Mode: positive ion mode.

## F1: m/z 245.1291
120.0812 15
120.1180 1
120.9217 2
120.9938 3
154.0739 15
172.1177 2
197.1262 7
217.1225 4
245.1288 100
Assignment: [M+H]+ of C14H16N2O2: cyclo(L-Phe-D-Pro), O=C1NC(Cc2ccccc2)C(=O)N2CCCC12, or an isomer much like it. Likely class: Carboxylic acids and derivatives. Confidence 0.96. Retention time: 2.0 min.
Structure candidates for C14H16N2O2 [M+H]+, most likely first: cyclo(L-Phe-D-Pro), O=C1NC(Cc2ccccc2)C(=O)N2CCCC12, p=96%; other, p=4%
Peak assignments: 120.0812 = C8H10N+; 154.0739 = C7H10N2O2+•; 245.1288 = C14H17N2O2+ precursor

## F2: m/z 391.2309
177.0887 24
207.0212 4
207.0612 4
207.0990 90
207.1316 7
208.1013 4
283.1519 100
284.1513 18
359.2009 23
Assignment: Level 2: Hexa(methoxymethyl)melamine | C15H30N6O6 | [M+H]+ | COCN(COC)c1nc(N(COC)COC)nc(N(COC)COC)n1. Retention time: 2.8 min.
Peak assignments: 177.0887 = C7H9N6+; 207.0990 = C8H11N6O+; 283.1519 = C13H21N3O4+•; 359.2009 = C14H27N6O5+ (CH4O lost)

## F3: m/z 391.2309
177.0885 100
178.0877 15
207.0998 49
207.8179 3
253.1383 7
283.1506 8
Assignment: C15H30N6O6, seen as [M+H]+. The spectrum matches Hexa(methoxymethyl)melamine, COCN(COC)c1nc(N(COC)COC)nc(N(COC)COC)n1 (MSI level 2). Compound class: Organonitrogen compounds. Retention time: 2.8 min.
Peak assignments: 177.0885 = C7H9N6+; 253.1383 = C9H21N2O6+

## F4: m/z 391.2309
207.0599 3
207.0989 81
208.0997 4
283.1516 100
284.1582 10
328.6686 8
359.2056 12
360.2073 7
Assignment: [M+H]+ of Hexa(methoxymethyl)melamine (C15H30N6O6); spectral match. COCN(COC)c1nc(N(COC)COC)nc(N(COC)COC)n1 Regioisomers cannot be ruled out by MS2. (Organic nitrogen compounds > Organonitrogen compounds). Retention time: 2.8 min.
Peak assignments: 207.0989 = C8H11N6O+; 283.1516 = C13H21N3O4+•; 359.2056 = C14H27N6O5+ (CH4O lost)

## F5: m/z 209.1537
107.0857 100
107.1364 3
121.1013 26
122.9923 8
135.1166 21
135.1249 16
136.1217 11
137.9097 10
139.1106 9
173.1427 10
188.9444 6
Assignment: Composition C13H21O2+; not identified further. Confidence 0.98. Retention time: 3.1 min.
Structure candidates for C13H20O2 [M+H]+, most likely first: COC(=O)CCC1(C)C2CC3C(C2)C31C, p=11%; Lignyl acetate, CC(=O)OCCC1=CCC2CC1C2(C)C, p=7%; other, p=82%
Peak assignments: 107.0857 = C8H11+; 121.1013 = C9H13+ (C4H8O2 lost); 135.1166 = C10H15+ (C3H6O2 lost); 139.1106 = C9H15O+ (C4H6O lost)

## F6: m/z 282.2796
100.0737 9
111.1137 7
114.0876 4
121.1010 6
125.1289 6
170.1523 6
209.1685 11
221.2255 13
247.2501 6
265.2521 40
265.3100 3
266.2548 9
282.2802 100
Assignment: Ion C18H36NO+, likely [M+H]+ of C18H35NO; structure open. Confidence 0.92. Retention time: 5.2 min.
Peak assignments: 121.1010 = C9H13+; 170.1523 = C10H20NO+; 221.2255 = C16H29+ (C2H7NO lost); 265.2521 = C18H33O+ (NH3 lost); 282.2802 = C18H36NO+ precursor

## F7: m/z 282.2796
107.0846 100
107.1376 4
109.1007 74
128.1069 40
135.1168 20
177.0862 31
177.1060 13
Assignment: Composition C18H36NO+; not identified further. Confidence 0.98. Retention time: 5.3 min.
Peak assignments: 107.0846 = C8H11+; 109.1007 = C8H13+; 128.1069 = C7H14NO+; 135.1168 = C10H15+

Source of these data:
Species: Salinispora pacifica
Mass spectrometer: 6520 Quadrupole Time-of-Flight LC/MS
Strain: CNT_855
Medium: A1 medium
Setting: isolation site: Hawaii
Time: day 7
Extract: ethyl acetate
Study: Salinispora chemotyping project
MassIVE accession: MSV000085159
